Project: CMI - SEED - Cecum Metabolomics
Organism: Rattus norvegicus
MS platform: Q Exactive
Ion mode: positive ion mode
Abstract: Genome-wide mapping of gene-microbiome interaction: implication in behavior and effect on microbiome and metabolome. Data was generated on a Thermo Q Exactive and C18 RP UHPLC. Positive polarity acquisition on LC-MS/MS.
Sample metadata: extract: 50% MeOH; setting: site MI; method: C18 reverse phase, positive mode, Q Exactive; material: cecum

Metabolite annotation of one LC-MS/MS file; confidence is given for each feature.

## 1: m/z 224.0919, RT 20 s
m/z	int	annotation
55.0547	140	C4H7+
70.0655	196	C4H8N+
84.0445	165	C4H6NO+
84.0810	323	C5H10N+
85.0649	446	C5H9O+
96.0444	999	C5H6NO+
101.0599	167	C5H9O2+
110.0711	119
116.0706	325	C5H10NO2+
126.0549	253	C6H8NO2+ (loss of C5H6O2)
157.0608	207
180.1017	468	C10H14NO2+ (loss of CO2)
208.0956	179
209.1288	185
Assignment: The ion is C11H14NO4+.

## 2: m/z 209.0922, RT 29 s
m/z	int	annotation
55.0547	416	C4H7+
74.0240	121	C2H4NO2+
94.0651	737	C6H8N+
101.0598	554	C5H9O2+
109.0760	218	C6H9N2+
110.0600	999	C6H8NO+ (loss of C4H5NO2)
136.0755	262	C8H10NO+ (loss of C2H3NO2)
146.0603	311	C9H8NO+ (loss of CH5NO2)
149.0599	231	C9H9O2+ (loss of CH4N2O)
174.0553	219	C10H8NO2+ (loss of H2O + NH3)
182.0676	299
192.0658	289	C10H10NO3+ (loss of NH3)
192.1023	133
209.0933	240	C10H13N2O3+ (precursor)
Assignment: C10H12N2O3, seen as [M+H]+; assigned to Kynurenine, Nc1ccccc1C(=O)CC(N)C(=O)O. Class: Organooxygen compounds.
Structure candidates for C10H12N2O3 [M+H]+, most likely first: Kynurenine, Nc1ccccc1C(=O)CC(N)C(=O)O 92%; not listed 8%

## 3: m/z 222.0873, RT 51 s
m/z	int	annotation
58.0654	75	C3H8N+
64.8908	48
120.0805	58	C8H10N+
134.0598	999	C8H8NO+ (loss of C2H4N2O2)
204.0765	268	C10H10N3O2+ (loss of H2O)
222.0899	407	C10H12N3O3+ (precursor)
Assignment: Tentative composition C10H12N3O3+.

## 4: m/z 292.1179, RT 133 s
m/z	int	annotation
91.1086	42
108.0808	93	C7H10N+
121.0285	173	C7H5O2+
125.1650	41
136.0758	829	C8H10NO+
154.0863	999	C8H12NO2+
165.9306	43
292.1177	248	C15H18NO5+ (precursor)
Assignment: The ion is C15H18NO5+. Class: Benzene and substituted derivatives.

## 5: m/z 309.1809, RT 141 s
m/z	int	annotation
55.0548	43	C4H7+
83.0493	18	C5H7O+
101.0598	87	C5H9O2+
109.0761	15	C6H9N2+
147.0913	17	C9H11N2+
209.1284	318	C11H17N2O2+
309.1805	999	C16H25N2O4+ (precursor)
Assignment: Tentative composition C16H25N2O4+.

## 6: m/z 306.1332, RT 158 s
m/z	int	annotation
68.0498	47	C4H6N+
108.0806	65	C7H10N+
136.0759	746	C8H10NO+
168.1018	999	C9H14NO2+
225.1745	41
306.1333	395	C16H20NO5+ (precursor)
Assignment: Ion C16H20NO5+, likely [M+H]+ of C16H19NO5; structure open. Class: Benzene and substituted derivatives.
Structure candidates for C16H19NO5 [M+H]+, most likely first: COC(=O)C1C2CCC(CC1OC(=O)c1cccc(O)c1)N2 (in silico) 11%; not listed 89%

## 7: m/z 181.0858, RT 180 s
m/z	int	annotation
56.9652	242
91.0543	102	C7H7+ (loss of C3H6O3)
93.0700	392	C7H9+ (loss of C3H4O3)
97.9914	87
107.0491	95	C7H7O+ (loss of C3H6O2)
107.0856	165	C8H11+ (loss of C2H2O3)
116.0015	94
116.9721	216
117.0698	257	C9H9+ (loss of CH2O2 + H2O)
135.0804	999	C9H11O+ (loss of CH2O2)
140.0680	152
153.0910	604	C9H13O2+ (loss of CO)
163.0755	112	C10H11O2+ (loss of H2O)
181.0862	751	C10H13O3+ (precursor)
Assignment: The ion is C10H13O3+.

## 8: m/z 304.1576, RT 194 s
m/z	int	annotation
107.0490	44	C7H7O+
121.1013	47	C9H13+
124.0758	224
138.0913	50
145.1013	189	C11H13+
163.1116	141	C11H15O+
173.0958	102	C12H13O+
180.1019	999	C10H14NO2+
181.1055	154
181.1213	44
191.1060	350	C12H15O2+
209.1168	282	C12H17O3+ (loss of C2H9NOS)
227.1282	152	C12H19O4+ (loss of C2H7NS)
287.1293	101
Assignment: The ion is C14H26NO4S+.

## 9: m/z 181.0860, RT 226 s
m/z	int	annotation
56.9653	274
97.9914	82
116.0021	76
116.9721	143
135.0804	999	C9H11O+ (loss of CH2O2)
136.0839	60
139.9880	54
140.0683	214
181.0863	282	C10H13O3+ (precursor)
Assignment: Ion C10H13O3+, likely [M+H]+ of C10H12O3; structure open.

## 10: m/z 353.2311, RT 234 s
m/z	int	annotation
55.0547	322	C4H7+
71.0858	209	C5H11+
83.0493	272	C5H7O+
93.0699	247	C7H9+
95.0857	88	C7H11+
101.0597	841	C5H9O2+
111.0441	999	C6H7O2+
129.0546	413	C6H9O3+
147.0648	193	C6H11O4+
157.1019	253	C12H13+
173.1325	191	C13H17+
181.0857	225	C10H13O3+
185.0964	88	C13H13O+
189.1638	215	C14H21+
Assignment: The ion is C20H33O5+.

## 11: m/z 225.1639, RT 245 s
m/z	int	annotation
57.0135	53
110.8473	67
126.0552	70
141.0695	72	C11H9+ (loss of C6H12)
155.0856	513	C12H11+ (loss of C5H10)
169.1010	999	C13H13+ (loss of C4H8)
170.1040	76
183.1175	134	C14H15+ (loss of C3H6)
210.0729	59
218.7815	75
225.1635	809	C17H21+ (precursor)
Assignment: The ion is C17H21+.

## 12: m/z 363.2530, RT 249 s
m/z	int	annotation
81.0701	134	C6H9+
105.0701	147	C8H9+
121.1013	127	C9H13+
133.1011	279	C10H13+
145.1017	113	C11H13+
147.1171	116	C11H15+
159.1171	497	C12H15+
253.1949	325	C19H25+
271.2069	513	C19H27O+ (loss of C3H8O3)
299.2357	290
309.2219	330	C22H29O+ (loss of 3 H2O)
327.2318	999	C22H31O2+ (loss of 2 H2O)
345.2417	679	C22H33O3+ (loss of H2O)
363.2565	261	C22H35O4+ (precursor)
Assignment: Ion C22H35O4+, likely [M+H]+ of C22H34O4; structure open. Class: Steroids and steroid derivatives.
Structure candidates for C22H34O4 [M+H]+, most likely first: CC1C(=O)OC2CC3C4CCC5CC(O)C(O)CC5(C)C4CCC3(C)C21 10%; CC1C(=O)OC2CC3C4CC(O)C5CC(O)CCC5(C)C4CCC3(C)C21 4%; CC(C(=O)O)C1CCC2C3CCC4CC(O)CCC4(C)C3C(=O)CC12C 4%; not listed 82%

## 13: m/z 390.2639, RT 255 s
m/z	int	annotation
95.0857	40	C7H11+
101.0597	38	C5H9O2+
140.0455	30
173.1326	34	C13H17+
272.2014	268	C18H26NO+
290.2104	60	C18H28NO2+
353.2449	44
354.2514	38
361.2862	34
371.2556	42
390.2652	999	C23H36NO4+ (precursor)
Assignment: The ion is C23H36NO4+.

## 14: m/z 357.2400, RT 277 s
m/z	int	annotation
81.0703	30	C6H9+
95.0853	53	C7H11+
107.0854	42	C8H11+
109.1012	32	C8H13+
121.1010	34	C9H13+
133.1011	36	C10H13+
135.1169	41	C10H15+
149.1321	27	C11H17+
161.1330	42	C12H17+
175.1479	31	C13H19+
357.2400	999	C21H34NaO3+ (precursor)
Assignment: The ion is C21H34NaO3+. This ion alone may not settle the call.

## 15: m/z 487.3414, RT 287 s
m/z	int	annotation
50.0155	168	C4H2+•
60.8938	195
73.9082	224
95.0855	240	C7H11+
119.0857	999	C9H11+
122.0842	218
135.1161	364	C10H15+
140.9802	245
173.1335	455	C13H17+
175.1480	918	C13H19+
233.1540	279	C15H21O2+
414.4789	253
446.1974	313
Assignment: The ion is C30H47O5+.
Structure candidates for C30H46O5 [M+H]+, most likely first: Elaeocarpucin C, CC(=CC1CC(C)(O)C2C(CC3(C)C4CC=C5C(CCC(O)C5(C)C)C4(C)C(=O)CC23C)O1)CO 7%; CC1C(=O)CC2(C(=O)O)CCC3(C)C(=CCC4C5(C)C(O)CC(O)C(C)(C)C5CCC43C)C2C1C 4%; not listed 89%

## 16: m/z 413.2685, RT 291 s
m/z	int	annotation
81.0701	118	C6H9+
95.0858	126	C7H11+
109.1019	111	C8H13+
135.1167	88	C10H15+
141.0547	106	C7H9O3+
145.1015	235	C11H13+
147.1168	240	C11H15+
159.1171	261	C12H15+
161.1328	335	C12H17+
173.1325	251	C13H17+
175.1488	100	C13H19+
255.2109	999	C19H27+
395.2596	230	C26H35O3+ (loss of H2O)
413.2678	286	C26H37O4+ (precursor)
Assignment: The ion is C26H37O4+. Class: Steroids and steroid derivatives.

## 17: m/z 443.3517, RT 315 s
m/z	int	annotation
59.0398	238
77.0039	230
81.0700	502	C6H9+
95.0857	630	C7H11+
105.0695	337	C8H9+
107.0856	999	C8H11+
119.0857	617	C9H11+
121.1012	484	C9H13+
147.1174	353	C11H15+
173.1321	391	C13H17+
187.1485	348	C14H19+
199.1491	420	C15H19+
201.1647	405	C15H21+
217.1589	328	C15H21O+
Assignment: The ion is C29H47O3+.

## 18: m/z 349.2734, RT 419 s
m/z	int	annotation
81.0705	67	C6H9+
95.0858	54	C7H11+
107.0863	42	C8H11+
123.0808	180	C8H11O+
179.1431	999	C12H19O+
180.1450	44
244.0017	45
267.7317	47
293.2120	72	C18H29O3+ (loss of C4H8)
331.2643	50	C22H35O2+ (loss of H2O)
349.2734	982	C22H37O3+ (precursor)
Assignment: The ion is C22H37O3+.

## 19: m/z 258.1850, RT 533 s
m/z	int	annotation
60.0608	51
65.0262	58	C4H3N+•
215.1308	143	C14H17NO+•
228.1377	97	C15H18NO+ (loss of C2H6)
258.1851	999	C17H24NO+ (precursor)
Assignment: The ion is C17H24NO+.
Structure candidates for C17H23NO [M+H]+, most likely first: 2-methyl-3,7-di(propan-2-yl)-6H-cyclohepta[c]pyridin-1-one, CC(C)C1=CC=c2c(cc(C(C)C)n(C)c2=O)=CC1 11%; 2-methyl-4,7-di(propan-2-yl)-6H-cyclohepta[c]pyridin-1-one, CC(C)C1=CC=c2c(c(C(C)C)cn(C)c2=O)=CC1 4%; not listed 85%
